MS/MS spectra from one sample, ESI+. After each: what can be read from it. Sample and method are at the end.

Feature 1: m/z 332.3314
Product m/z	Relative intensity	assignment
332.3316	999	C23H42N+ (precursor)
91.0543	442	C7H7+
136.1122	349	C9H14N+
119.0856	278	C9H11+
240.2688	103	C16H34N+
212.2374	40	C14H30N+
95.0856	36	C7H11+
127.1119	33
109.1012	31	C8H13+
81.0701	27	C6H9+
153.0912	21
85.1013	21	C6H13+
223.0639	20
135.1169	20	C10H15+
125.0961	20
93.0700	18	C7H9+
107.0857	18	C8H11+
Interpretation: The ion is C23H42N+. It comes off at 10.1 min.

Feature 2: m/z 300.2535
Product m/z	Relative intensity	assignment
156.1384	999	C9H18NO+
127.1118	984	C8H15O+
109.1012	559	C8H13+
139.1118	517	C9H15O+
172.1332	404	C9H18NO2+
173.1173	370	C9H17O3+
155.1067	279	C9H15O2+
283.2269	229	C17H31O3+
300.2535	170	C17H34NO3+ (precursor)
121.1012	163	C9H13+
81.0701	120	C6H9+
111.1168	119	C8H15+
97.1012	116	C7H13+
174.1489	107	C9H20NO2+
95.0855	82	C7H11+
93.0699	69	C7H9+
97.0649	69	C6H9O+
137.0962	51	C9H13O+
100.0757	45	C5H10NO+
119.0856	45	C9H11+
Interpretation: The ion is C17H34NO3+. It comes off at 10.1 min.

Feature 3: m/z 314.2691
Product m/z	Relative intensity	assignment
130.1592	999
244.2386	600
279.2320	554	C18H31O2+
237.0913	545
156.1385	456	C9H18NO+
185.1287	272
95.0857	211	C7H11+
81.0701	163	C6H9+
269.1928	125
109.1013	120	C8H13+
296.2606	117
135.0808	106	C9H11O+
129.0659	105
135.1169	99	C10H15+
121.1014	97	C9H13+
90.0915	96
296.1733	86
107.0856	85	C8H11+
97.0650	82	C6H9O+
93.0700	76	C7H9+
296.1375	75
123.1170	73	C9H15+
Interpretation: The ion is C18H36NO3+. It comes off at 10.1 min.

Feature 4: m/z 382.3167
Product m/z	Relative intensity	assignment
89.0598	999	C4H9O2+
133.0860	520	C6H13O3+
365.2905	292	C19H41O6+
239.1491	209	C10H23O6+
85.1013	191	C6H13+
167.1069	125	C10H15O2+
107.0856	105	C8H11+
177.1125	100	C8H17O4+
149.0963	96	C10H13O+
203.0837	92
215.2008	76
163.1331	72	C8H19O3+
131.0857	44	C10H11+
151.0970	41	C6H15O4+
Interpretation: C19H44NO6+; most likely C19H40O6 as [M+NH4]+. No structure assigned. Class: Organooxygen compounds. It comes off at 10.1 min.
Chance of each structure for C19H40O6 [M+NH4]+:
18% 3,6,9,12,15-Pentaoxatetracosan-1-ol, CCCCCCCCCOCCOCCOCCOCCOCCO
82% none of these

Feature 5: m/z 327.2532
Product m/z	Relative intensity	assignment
277.2164	999	C18H29O2+
113.0961	804	C7H13O+
85.1013	728	C6H13+
121.1012	722	C9H13+
95.0856	717	C7H11+
139.1118	554	C9H15O+
309.2431	484	C19H33O3+
81.0701	474	C6H9+
309.1486	404
93.0700	352	C7H9+
141.1274	335	C9H17O+
149.0963	330	C10H13O+
165.1275	323	C11H17O+
183.1380	308	C11H19O2+
147.1169	276	C11H15+
107.0856	272	C8H11+
155.1067	256	C9H15O2+
203.1069	255
295.2269	250	C18H31O3+
217.1435	216	C11H21O4+
109.1013	213	C8H13+
133.1013	201	C10H13+
Interpretation: C19H35O4+; most likely C19H34O4 as [M+H]+. No structure assigned. Class: Fatty Acyls. It comes off at 10.2 min.

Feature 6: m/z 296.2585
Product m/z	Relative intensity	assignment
279.2322	999	C18H31O2+
95.0856	856	C7H11+
81.0701	752	C6H9+
109.1013	432	C8H13+
147.1169	290	C11H15+
123.1169	227	C9H15+
99.0805	226	C6H11O+
296.2589	225	C18H34NO2+ (precursor)
261.2216	220	C18H29O+
121.1013	169	C9H13+
111.0805	152	C7H11O+
135.1169	151	C10H15+
243.2111	146	C18H27+
83.0857	140	C6H11+
107.0856	136	C8H11+
93.0700	135	C7H9+
149.1327	107	C11H17+
173.1327	98
163.1483	94	C12H19+
119.0856	91	C9H11+
137.1326	90	C10H17+
97.1013	89	C7H13+
Interpretation: The ion is C18H34NO2+. It comes off at 10.2 min.

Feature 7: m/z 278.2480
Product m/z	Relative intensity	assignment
95.0856	999	C7H11+
81.0701	919	C6H9+
261.2216	756	C18H29O+
109.1013	614	C8H13+
243.2111	477	C18H27+
123.1169	449	C9H15+
278.2483	406	C18H32NO+ (precursor)
121.1013	363	C9H13+
107.0856	338	C8H11+
135.1169	323	C10H15+
93.0700	304	C7H9+
163.1483	293	C12H19+
83.0858	271	C6H11+
149.1328	249	C11H17+
173.1326	197
159.1172	195
161.1327	186	C12H17+
133.1016	178	C10H13+
177.1638	173	C13H21+
187.1483	172
119.0857	171	C9H11+
137.1326	170	C10H17+
Interpretation: The ion is C18H32NO+. It comes off at 10.3 min.

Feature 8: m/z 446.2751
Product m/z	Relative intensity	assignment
429.2485	999	C22H37O8+
215.1280	705	C11H19O4+
111.0441	320	C6H7O2+
129.0546	245	C6H9O3+
101.0597	127	C5H9O2+
147.0652	125	C6H11O4+
197.1173	66	C11H17O3+
301.2012	63	C16H29O5+
179.1067	60	C11H15O2+
83.0493	52	C5H7O+
283.1906	48	C16H27O4+
Interpretation: The ion is C22H40NO8+. It comes off at 10.3 min.

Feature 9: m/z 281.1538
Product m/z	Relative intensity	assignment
175.0754	999	C11H11O2+
263.1431	885	C19H19O+
281.1539	462	C19H21O2+ (precursor)
235.1119	66	C17H15O+
248.1198	45
Interpretation: C19H21O2+; most likely C19H20O2 as [M+H]+. No structure assigned. It comes off at 10.4 min.

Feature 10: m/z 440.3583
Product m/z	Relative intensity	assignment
89.0597	999	C4H9O2+
133.0859	551	C6H13O3+
283.1751	227	C12H27O7+
85.1013	190	C6H13+
177.1121	151	C8H17O4+
423.3317	123	C22H47O7+
229.2163	44	C14H29O2+
Interpretation: C22H50NO7+; most likely C22H46O7 as [M+NH4]+. No structure assigned. Class: Organooxygen compounds. It comes off at 10.4 min.
Chance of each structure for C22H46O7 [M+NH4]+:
45% CCCCCCCCCCOCCOCCOCCOCCOCCOCCO
6% CC(C)CCCCCCCOCCOCCOCCOCCOCCOCCO
49% none of these

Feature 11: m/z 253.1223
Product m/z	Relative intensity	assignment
253.1226	999	C17H17O2+ (precursor)
221.0964	405	C16H13O+
235.1322	375
194.0728	202	C14H10O+•
95.0856	170	C7H11+
223.1122	156	C16H15O+
81.0701	132	C6H9+
109.1013	113
222.1040	99	C16H14O+•
133.1012	86	C10H13+
107.0856	82	C8H11+
121.1012	81	C9H13+
147.1169	72
119.0856	68	C9H11+
135.1168	67
211.1490	65
83.0856	64	C6H11+
235.1668	61
123.1170	58
161.1326	57
235.2054	54
105.0700	52	C8H9+
Interpretation: The ion is C17H17O2+. It comes off at 10.4 min.

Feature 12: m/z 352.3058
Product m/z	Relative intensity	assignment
89.0597	999
133.0858	440
195.1226	419	C8H19O5+
335.2792	283	C18H39O5+
85.1013	214	C6H13+
177.1121	89
151.0965	67	C6H15O4+
107.0702	57	C4H11O3+
Interpretation: C18H42NO5+; most likely C18H38O5 as [M+NH4]+. No structure assigned. Class: Organooxygen compounds. It comes off at 10.4 min.
Chance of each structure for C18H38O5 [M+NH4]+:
37% 2-[2-[2-(2-decoxyethoxy)ethoxy]ethoxy]ethanol, CCCCCCCCCCOCCOCCOCCOCCO
5% 2-[2-[2-[2-(8-methylnonoxy)ethoxy]ethoxy]ethoxy]ethanol, CC(C)CCCCCCCOCCOCCOCCOCCO
58% none of these

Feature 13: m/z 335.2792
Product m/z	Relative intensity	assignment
89.0598	999
133.0859	354
85.1013	233	C6H13+
195.1228	183	C8H19O5+
177.1122	58
335.2792	56	C18H39O5+ (precursor)
151.0966	55	C6H15O4+
107.0703	48	C4H11O3+
Interpretation: The ion is C18H39O5+. Class: Organooxygen compounds. It comes off at 10.4 min.

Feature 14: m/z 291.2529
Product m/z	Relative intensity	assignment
89.0598	999
151.0967	276	C6H15O4+
85.1014	247	C6H13+
133.0860	197
Interpretation: The ion is C16H35O4+. Class: Organooxygen compounds. It comes off at 10.4 min.

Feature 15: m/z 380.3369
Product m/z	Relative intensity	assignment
89.0598	999
335.2796	959	C18H39O5+
195.1229	464	C8H19O5+
133.0860	444
380.3344	352	C20H46NO5+ (precursor)
85.1014	184	C6H13+
177.1124	117
229.2166	70
213.1850	66
151.0968	57	C6H15O4+
90.0631	56
107.0704	50	C4H11O3+
Interpretation: [M+NH4]+ of C20H42O5: 3,6,9,12-Tetraoxatetracosan-1-ol, CCCCCCCCCCCCOCCOCCOCCOCCO, or an isomer much like it. Class: Organooxygen compounds. It comes off at 10.5 min.
Chance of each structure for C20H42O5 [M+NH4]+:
28% 3,6,9,12-Tetraoxatetracosan-1-ol, CCCCCCCCCCCCOCCOCCOCCOCCO
72% none of these

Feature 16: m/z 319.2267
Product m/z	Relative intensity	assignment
319.2276	999	C20H31O3+ (precursor)
255.2109	245	C19H27+
273.2214	167	C19H29O+
165.1275	123	C11H17O+
191.1431	115	C13H19O+
109.1013	95	C8H13+
301.2162	92	C20H29O2+
149.0962	90	C10H13O+
147.1169	80	C11H15+
217.1587	61	C15H21O+
95.0855	59	C7H11+
81.0701	50	C6H9+
107.0856	47	C8H11+
199.1482	41	C15H19+
173.1326	36	C13H17+
139.0754	36	C8H11O2+
163.1482	36	C12H19+
93.0700	35	C7H9+
261.1855	33	C17H25O2+
123.1169	32	C9H15+
163.1119	31	C11H15O+
133.1011	31	C10H13+
Interpretation: The ion is C20H31O3+. Class: Prenol lipids. It comes off at 10.5 min.

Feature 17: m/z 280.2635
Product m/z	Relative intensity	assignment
95.0856	999	C7H11+
81.0701	915	C6H9+
263.2372	730	C18H31O+
109.1013	705	C8H13+
245.2264	668	C18H29+
280.2633	546	C18H34NO+ (precursor)
83.0857	457	C6H11+
123.1168	362	C9H15+
97.1012	361	C7H13+
121.1012	324	C9H13+
133.1012	306	C10H13+
93.0699	271	C7H9+
107.0855	262	C8H11+
119.0856	260	C9H11+
147.1169	259	C11H15+
135.1170	252	C10H15+
161.1327	245
149.1324	208	C11H17+
149.0235	204
91.0543	183	C7H7+
137.1325	176	C10H17+
105.0699	171	C8H9+
Interpretation: The ion is C18H34NO+. Class: Fatty Acyls. It comes off at 10.5 min.

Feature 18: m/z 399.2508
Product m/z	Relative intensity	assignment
199.0731	999	C6H16O5P+
299.1620	378	C12H28O6P+ (piece *OP(=O)(OCCOCCCC)OCCOCCCC)
101.0962	255	C6H13O+ (piece *CCOCCCC)
83.0857	240	C6H11+
98.9842	172	H4O4P+
143.0105	167	C2H8O5P+
124.9999	60	C2H6O4P+
399.2509	53	C18H40O7P+ (precursor)
Interpretation: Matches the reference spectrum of Tri(butoxyethyl)phosphate. Formula C18H39O7P, ion [M+H]+, structure CCCCOCCOP(=O)(OCCOCCCC)OCCOCCCC. Class: Organic acids and derivatives > Organic phosphoric acids and derivatives. It comes off at 10.5 min.

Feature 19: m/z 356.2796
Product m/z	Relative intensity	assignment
227.1279	999	C12H19O4+
121.0649	628	C8H9O+
165.0911	502	C10H13O2+
89.0598	241
133.0860	166
93.0700	78	C7H9+
139.0754	70	C8H11O2+
209.1174	41
Interpretation: The ion is C20H38NO4+. Class: Benzene and substituted derivatives. It comes off at 10.5 min.

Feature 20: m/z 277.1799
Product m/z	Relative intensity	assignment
235.1694	999	C15H23O2+
277.1804	840	C17H25O3+ (precursor)
179.1067	121	C11H15O2+
131.0856	51	C10H11+
105.0700	45	C8H9+
107.0856	43	C8H11+
Interpretation: The ion is C17H25O3+. It comes off at 10.5 min.

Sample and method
Source given for the study: environmental samples
Mass spectrometer: Q Exactive
Study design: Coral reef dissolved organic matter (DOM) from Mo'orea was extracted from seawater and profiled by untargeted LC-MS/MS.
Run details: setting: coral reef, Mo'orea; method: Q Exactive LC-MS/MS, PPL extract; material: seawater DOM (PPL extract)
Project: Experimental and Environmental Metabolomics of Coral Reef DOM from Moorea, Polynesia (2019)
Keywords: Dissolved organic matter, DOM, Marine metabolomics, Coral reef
